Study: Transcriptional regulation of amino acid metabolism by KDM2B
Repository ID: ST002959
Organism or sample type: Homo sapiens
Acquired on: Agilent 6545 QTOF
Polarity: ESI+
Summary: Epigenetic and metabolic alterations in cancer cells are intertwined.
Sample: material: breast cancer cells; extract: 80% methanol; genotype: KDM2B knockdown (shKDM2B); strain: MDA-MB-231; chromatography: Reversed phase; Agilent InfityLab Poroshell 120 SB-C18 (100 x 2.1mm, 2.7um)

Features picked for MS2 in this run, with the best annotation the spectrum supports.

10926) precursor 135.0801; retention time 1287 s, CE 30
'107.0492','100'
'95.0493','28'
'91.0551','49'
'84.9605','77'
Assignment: Ion formula C9H11O+; adduct and structure open. (p = 1.00)

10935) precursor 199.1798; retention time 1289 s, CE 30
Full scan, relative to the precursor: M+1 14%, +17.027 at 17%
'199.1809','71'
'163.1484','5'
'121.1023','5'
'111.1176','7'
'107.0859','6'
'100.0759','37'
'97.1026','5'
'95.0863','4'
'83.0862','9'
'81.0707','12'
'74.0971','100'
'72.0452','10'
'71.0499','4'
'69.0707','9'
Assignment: C11H23N2O+; most likely C11H22N2O as [M+H]+. No structure assigned. (p = 0.97).
Possible structures for C11H22N2O [M+H]+ (probability): 3-cyclohexyl-1,1-diethylurea, CCN(CC)C(=O)NC1CCCCC1 0.27; none of these 0.73

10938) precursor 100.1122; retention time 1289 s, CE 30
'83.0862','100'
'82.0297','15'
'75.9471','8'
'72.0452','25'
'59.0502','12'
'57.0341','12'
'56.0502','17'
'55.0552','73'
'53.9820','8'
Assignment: C6H14N+; most likely C6H13N as [M+H]+. No structure assigned. (p = 0.93).
Possible structures for C6H13N [M+H]+ (probability): Cyclohexylamine, NC1CCCCC1 0.42; none of these 0.58

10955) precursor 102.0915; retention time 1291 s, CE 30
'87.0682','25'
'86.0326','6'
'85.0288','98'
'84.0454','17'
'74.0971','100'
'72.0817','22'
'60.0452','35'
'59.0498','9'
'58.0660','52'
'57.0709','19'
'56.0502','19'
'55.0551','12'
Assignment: Ion formula C5H12NO+; adduct and structure open. (p = 0.93)

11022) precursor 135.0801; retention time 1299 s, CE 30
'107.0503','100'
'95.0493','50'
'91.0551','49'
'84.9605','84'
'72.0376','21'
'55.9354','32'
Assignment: Ion formula C9H11O+; adduct and structure open. (p = 1.00)

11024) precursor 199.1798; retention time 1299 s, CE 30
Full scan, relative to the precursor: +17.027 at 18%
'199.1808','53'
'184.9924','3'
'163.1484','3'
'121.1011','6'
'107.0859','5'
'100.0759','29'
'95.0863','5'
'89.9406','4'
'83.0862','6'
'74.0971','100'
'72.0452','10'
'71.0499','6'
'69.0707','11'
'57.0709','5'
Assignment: C11H23N2O+; most likely C11H22N2O as [M+H]+. No structure assigned. (p = 0.93).
Possible structures for C11H22N2O [M+H]+ (probability): 3-cyclohexyl-1,1-diethylurea, CCN(CC)C(=O)NC1CCCCC1 0.20; none of these 0.80

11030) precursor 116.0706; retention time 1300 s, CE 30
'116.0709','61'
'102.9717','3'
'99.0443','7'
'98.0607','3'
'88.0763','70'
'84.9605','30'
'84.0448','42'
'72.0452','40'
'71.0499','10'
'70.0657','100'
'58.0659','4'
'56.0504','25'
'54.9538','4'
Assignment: C5H10NO2+; most likely C5H9NO2 as [M+H]+. No structure assigned. (p = 0.77)

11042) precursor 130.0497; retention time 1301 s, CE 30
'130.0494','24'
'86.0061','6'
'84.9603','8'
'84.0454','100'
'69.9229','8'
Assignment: Ion formula C5H8NO3+; adduct and structure open. (p = 0.99).
Possible structures (probability): glutamic acid, NC(CCC(=O)O)C(=O)O as [M+H-H2O]+ 0.30; Pyroglutamic acid, O=C1CCC(C(=O)O)N1 as [M+H]+ 0.18; 4-hydroxy-2,3-dihydro-1H-pyrrole-2-carboxylic acid, O=C(O)C1CC(O)=CN1 as [M+H]+ 0.06; 1-formylazetidine-2-carboxylic acid, O=CN1CCC1C(=O)O as [M+H]+ 0.03; none of these 0.43

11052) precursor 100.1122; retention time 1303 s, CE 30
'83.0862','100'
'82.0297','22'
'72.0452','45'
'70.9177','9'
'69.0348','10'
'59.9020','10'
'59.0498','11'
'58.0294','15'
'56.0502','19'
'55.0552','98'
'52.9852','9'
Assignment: Peaks explained: 83.0862 C6H11+, 56.0502 C3H6N+, 55.0552 C4H7+. C6H14N+; most likely C6H13N as [M+H]+. No structure assigned. (p = 0.95).
Possible structures for C6H13N [M+H]+ (probability): Cyclohexylamine, NC1CCCCC1 0.43; none of these 0.57

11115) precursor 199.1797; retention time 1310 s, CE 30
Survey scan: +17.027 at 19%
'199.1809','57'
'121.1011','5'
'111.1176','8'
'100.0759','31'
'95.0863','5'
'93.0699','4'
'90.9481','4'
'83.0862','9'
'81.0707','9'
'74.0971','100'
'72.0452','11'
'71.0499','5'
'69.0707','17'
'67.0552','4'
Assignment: C11H23N2O+; most likely C11H22N2O as [M+H]+. No structure assigned. (p = 0.96).
Possible structures for C11H22N2O [M+H]+ (probability): 3-cyclohexyl-1,1-diethylurea, CCN(CC)C(=O)NC1CCCCC1 0.27; none of these 0.73

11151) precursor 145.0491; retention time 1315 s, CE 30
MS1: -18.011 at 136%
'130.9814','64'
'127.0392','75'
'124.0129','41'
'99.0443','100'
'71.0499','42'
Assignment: Main product ions: 127.0392 C6H7O3+, 99.0443 C5H7O2+. Ion formula C6H9O4+; adduct and structure open. (p = 1.00)

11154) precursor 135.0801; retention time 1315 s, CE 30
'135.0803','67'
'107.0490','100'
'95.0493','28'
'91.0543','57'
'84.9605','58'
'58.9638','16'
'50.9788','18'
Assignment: Main product ions: 107.0490 C7H7O+, 95.0493 C6H7O+, 91.0543 C7H7+. Ion formula C9H11O+; adduct and structure open. (p = 1.00)

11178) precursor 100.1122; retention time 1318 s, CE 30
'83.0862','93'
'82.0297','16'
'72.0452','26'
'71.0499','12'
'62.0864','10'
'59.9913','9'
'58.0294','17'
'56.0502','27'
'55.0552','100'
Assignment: Main product ions: 83.0862 C6H11+, 56.0502 C3H6N+, 55.0552 C4H7+. C6H14N+; most likely C6H13N as [M+H]+. No structure assigned. (p = 0.95).
Possible structures for C6H13N [M+H]+ (probability): Cyclohexylamine, NC1CCCCC1 0.43; none of these 0.57

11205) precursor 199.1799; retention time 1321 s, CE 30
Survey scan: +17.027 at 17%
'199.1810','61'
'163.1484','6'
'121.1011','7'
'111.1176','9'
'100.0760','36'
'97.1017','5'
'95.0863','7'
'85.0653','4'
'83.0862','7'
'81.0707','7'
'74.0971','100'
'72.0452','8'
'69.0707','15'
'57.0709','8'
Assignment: C11H23N2O+; most likely C11H22N2O as [M+H]+. No structure assigned. Class: Organic carbonic acids and derivatives. (p = 0.96).
Possible structures for C11H22N2O [M+H]+ (probability): 3-cyclohexyl-1,1-diethylurea, CCN(CC)C(=O)NC1CCCCC1 0.26; none of these 0.74

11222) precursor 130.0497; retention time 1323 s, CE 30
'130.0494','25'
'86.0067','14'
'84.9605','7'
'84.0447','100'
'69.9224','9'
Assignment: Ion formula C5H8NO3+; adduct and structure open. Class: Carboxylic acids and derivatives. (p = 0.99).
Possible structures (probability): glutamic acid, NC(CCC(=O)O)C(=O)O as [M+H-H2O]+ 0.30; Pyroglutamic acid, O=C1CCC(C(=O)O)N1 as [M+H]+ 0.18; 4-hydroxy-2,3-dihydro-1H-pyrrole-2-carboxylic acid, O=C(O)C1CC(O)=CN1 as [M+H]+ 0.06; 1-formylazetidine-2-carboxylic acid, O=CN1CCC1C(=O)O as [M+H]+ 0.03; none of these 0.43

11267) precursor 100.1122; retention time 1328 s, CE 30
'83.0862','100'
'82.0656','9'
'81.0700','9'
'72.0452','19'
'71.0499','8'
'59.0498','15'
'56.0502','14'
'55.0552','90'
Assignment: Assigned ions: 83.0862 C6H11+, 56.0502 C3H6N+, 55.0552 C4H7+. C6H14N+; most likely C6H13N as [M+H]+. No structure assigned. (p = 0.93).
Possible structures for C6H13N [M+H]+ (probability): Cyclohexylamine, NC1CCCCC1 0.42; none of these 0.58

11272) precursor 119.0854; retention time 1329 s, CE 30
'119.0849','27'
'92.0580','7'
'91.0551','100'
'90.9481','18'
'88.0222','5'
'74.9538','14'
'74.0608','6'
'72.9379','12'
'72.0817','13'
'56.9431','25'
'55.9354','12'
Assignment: Ion formula C9H11+; adduct and structure open. May be an in-source fragment. (p = 0.97)

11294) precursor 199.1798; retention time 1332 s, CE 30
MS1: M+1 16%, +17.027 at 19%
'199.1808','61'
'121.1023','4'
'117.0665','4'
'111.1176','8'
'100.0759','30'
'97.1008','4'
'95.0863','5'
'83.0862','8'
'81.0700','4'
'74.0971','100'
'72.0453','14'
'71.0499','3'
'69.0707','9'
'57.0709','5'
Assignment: C11H23N2O+; most likely C11H22N2O as [M+H]+. No structure assigned. (p = 0.97).
Possible structures for C11H22N2O [M+H]+ (probability): 3-cyclohexyl-1,1-diethylurea, CCN(CC)C(=O)NC1CCCCC1 0.27; none of these 0.73

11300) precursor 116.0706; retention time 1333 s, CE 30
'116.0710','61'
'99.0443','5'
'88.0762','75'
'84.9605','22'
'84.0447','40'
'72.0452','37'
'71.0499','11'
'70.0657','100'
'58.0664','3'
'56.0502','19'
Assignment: C5H10NO2+; most likely C5H9NO2 as [M+H]+. No structure assigned. (p = 0.77)

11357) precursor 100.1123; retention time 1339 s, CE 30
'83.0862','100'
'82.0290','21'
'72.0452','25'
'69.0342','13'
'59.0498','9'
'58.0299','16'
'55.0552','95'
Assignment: Ion formula C6H14N+; adduct and structure open. (p = 0.97)

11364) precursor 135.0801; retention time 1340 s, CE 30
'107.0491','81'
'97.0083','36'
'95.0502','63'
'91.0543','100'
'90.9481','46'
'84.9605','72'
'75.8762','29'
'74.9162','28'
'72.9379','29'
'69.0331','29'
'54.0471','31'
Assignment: Peaks explained: 107.0491 C7H7O+, 95.0502 C6H7O+, 91.0543 C7H7+, 69.0331 C4H5O+. Ion formula C9H11O+; adduct and structure open. (p = 1.00)

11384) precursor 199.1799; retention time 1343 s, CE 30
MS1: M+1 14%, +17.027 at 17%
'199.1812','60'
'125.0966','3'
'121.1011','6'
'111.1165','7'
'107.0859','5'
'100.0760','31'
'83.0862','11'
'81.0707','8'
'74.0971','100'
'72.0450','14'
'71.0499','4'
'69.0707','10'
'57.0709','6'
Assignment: C11H23N2O+; most likely C11H22N2O as [M+H]+. No structure assigned. (p = 0.92).
Possible structures for C11H22N2O [M+H]+ (probability): 3-cyclohexyl-1,1-diethylurea, CCN(CC)C(=O)NC1CCCCC1 0.20; none of these 0.80

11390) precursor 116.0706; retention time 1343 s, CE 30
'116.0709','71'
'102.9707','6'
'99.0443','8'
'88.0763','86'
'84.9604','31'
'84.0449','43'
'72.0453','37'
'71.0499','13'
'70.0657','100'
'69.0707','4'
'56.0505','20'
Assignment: C5H10NO2+; most likely C5H9NO2 as [M+H]+. No structure assigned. (p = 0.77)

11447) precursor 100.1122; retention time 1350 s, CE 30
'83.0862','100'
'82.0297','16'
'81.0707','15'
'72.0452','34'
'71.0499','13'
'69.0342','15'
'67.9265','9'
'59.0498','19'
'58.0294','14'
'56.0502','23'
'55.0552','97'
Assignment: Fragment formulas: 83.0862 C6H11+, 55.0552 C4H7+. C6H14N+; most likely C6H13N as [M+H]+. No structure assigned. (p = 0.96).
Possible structures for C6H13N [M+H]+ (probability): Cyclohexylamine, NC1CCCCC1 0.43; none of these 0.57

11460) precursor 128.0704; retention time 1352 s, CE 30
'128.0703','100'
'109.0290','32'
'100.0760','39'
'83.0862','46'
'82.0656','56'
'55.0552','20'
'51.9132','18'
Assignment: Assigned ions: 100.0760 C5H10NO+, 82.0656 C5H8N+, 55.0552 C4H7+. Ion formula C6H10NO2+; adduct and structure open. Class: Carboxylic acids and derivatives. (p = 0.98)

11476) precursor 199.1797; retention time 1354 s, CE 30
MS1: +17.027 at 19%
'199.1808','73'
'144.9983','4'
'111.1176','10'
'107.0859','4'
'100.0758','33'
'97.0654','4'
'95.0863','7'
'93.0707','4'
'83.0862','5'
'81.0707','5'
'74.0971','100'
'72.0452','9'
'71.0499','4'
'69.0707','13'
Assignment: Assigned ions: 100.0758 C5H10NO+, 74.0971 C4H12N+. C11H23N2O+; most likely C11H22N2O as [M+H]+. No structure assigned. (p = 0.96).
Possible structures for C11H22N2O [M+H]+ (probability): 3-cyclohexyl-1,1-diethylurea, CCN(CC)C(=O)NC1CCCCC1 0.26; none of these 0.74

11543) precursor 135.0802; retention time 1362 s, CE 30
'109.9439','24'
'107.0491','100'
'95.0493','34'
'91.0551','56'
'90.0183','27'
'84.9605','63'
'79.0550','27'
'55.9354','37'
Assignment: Ion formula C9H11O+; adduct and structure open. (p = 1.00)

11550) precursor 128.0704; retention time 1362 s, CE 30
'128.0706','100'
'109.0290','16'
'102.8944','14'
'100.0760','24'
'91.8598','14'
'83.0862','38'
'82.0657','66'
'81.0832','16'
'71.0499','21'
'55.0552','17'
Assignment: Ion formula C6H10NO2+; adduct and structure open. (p = 0.90).
Possible structures for C6H9NO2 [M+H]+ (probability): 4-Methylene-proline, C=C1CNC(C(=O)O)C1 0.19; 3-azabicyclo[3.1.0]hexane-2-carboxylic acid, O=C(O)C1NCC2CC21 0.04; none of these 0.77

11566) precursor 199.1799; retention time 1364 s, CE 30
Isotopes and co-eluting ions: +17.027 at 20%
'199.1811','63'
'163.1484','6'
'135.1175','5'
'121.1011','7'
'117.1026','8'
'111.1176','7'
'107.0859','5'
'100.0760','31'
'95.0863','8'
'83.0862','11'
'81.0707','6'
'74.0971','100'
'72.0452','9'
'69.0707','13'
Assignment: Peaks explained: 117.1026 C5H13N2O+, 100.0760 C5H10NO+, 83.0862 C6H11+, 74.0971 C4H12N+, 72.0452 C3H6NO+, 69.0707 C5H9+. C11H23N2O+; most likely C11H22N2O as [M+H]+. No structure assigned. (p = 0.95).
Possible structures for C11H22N2O [M+H]+ (probability): 3-cyclohexyl-1,1-diethylurea, CCN(CC)C(=O)NC1CCCCC1 0.26; none of these 0.74

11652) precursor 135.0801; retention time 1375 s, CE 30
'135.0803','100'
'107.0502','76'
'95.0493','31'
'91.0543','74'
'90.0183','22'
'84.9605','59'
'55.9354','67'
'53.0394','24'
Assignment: Ion formula C9H11O+; adduct and structure open. (p = 1.00)

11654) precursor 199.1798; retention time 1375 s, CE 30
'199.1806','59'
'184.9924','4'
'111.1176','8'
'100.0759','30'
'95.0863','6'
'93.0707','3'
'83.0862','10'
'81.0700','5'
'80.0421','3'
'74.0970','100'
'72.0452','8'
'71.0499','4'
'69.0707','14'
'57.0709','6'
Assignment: Fragment formulas: 111.1176 C8H15+, 100.0759 C5H10NO+, 83.0862 C6H11+, 74.0970 C4H12N+, 72.0452 C3H6NO+, 69.0707 C5H9+. C11H23N2O+; most likely C11H22N2O as [M+H]+. No structure assigned. (p = 0.93).
Possible structures for C11H22N2O [M+H]+ (probability): 3-cyclohexyl-1,1-diethylurea, CCN(CC)C(=O)NC1CCCCC1 0.20; none of these 0.80

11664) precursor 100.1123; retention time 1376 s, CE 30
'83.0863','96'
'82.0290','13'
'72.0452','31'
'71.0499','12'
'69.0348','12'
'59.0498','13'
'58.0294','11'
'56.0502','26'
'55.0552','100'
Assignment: C6H14N+; most likely C6H13N as [M+H]+. No structure assigned. (p = 0.96).
Possible structures for C6H13N [M+H]+ (probability): Cyclohexylamine, NC1CCCCC1 0.43; none of these 0.57

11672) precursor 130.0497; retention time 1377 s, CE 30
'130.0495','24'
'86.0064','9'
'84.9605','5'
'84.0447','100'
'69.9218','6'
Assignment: Ion formula C5H8NO3+; adduct and structure open. (p = 0.99).
Possible structures (probability): glutamic acid, NC(CCC(=O)O)C(=O)O as [M+H-H2O]+ 0.30; Pyroglutamic acid, O=C1CCC(C(=O)O)N1 as [M+H]+ 0.18; 4-hydroxy-2,3-dihydro-1H-pyrrole-2-carboxylic acid, O=C(O)C1CC(O)=CN1 as [M+H]+ 0.06; 1-formylazetidine-2-carboxylic acid, O=CN1CCC1C(=O)O as [M+H]+ 0.03; none of these 0.43
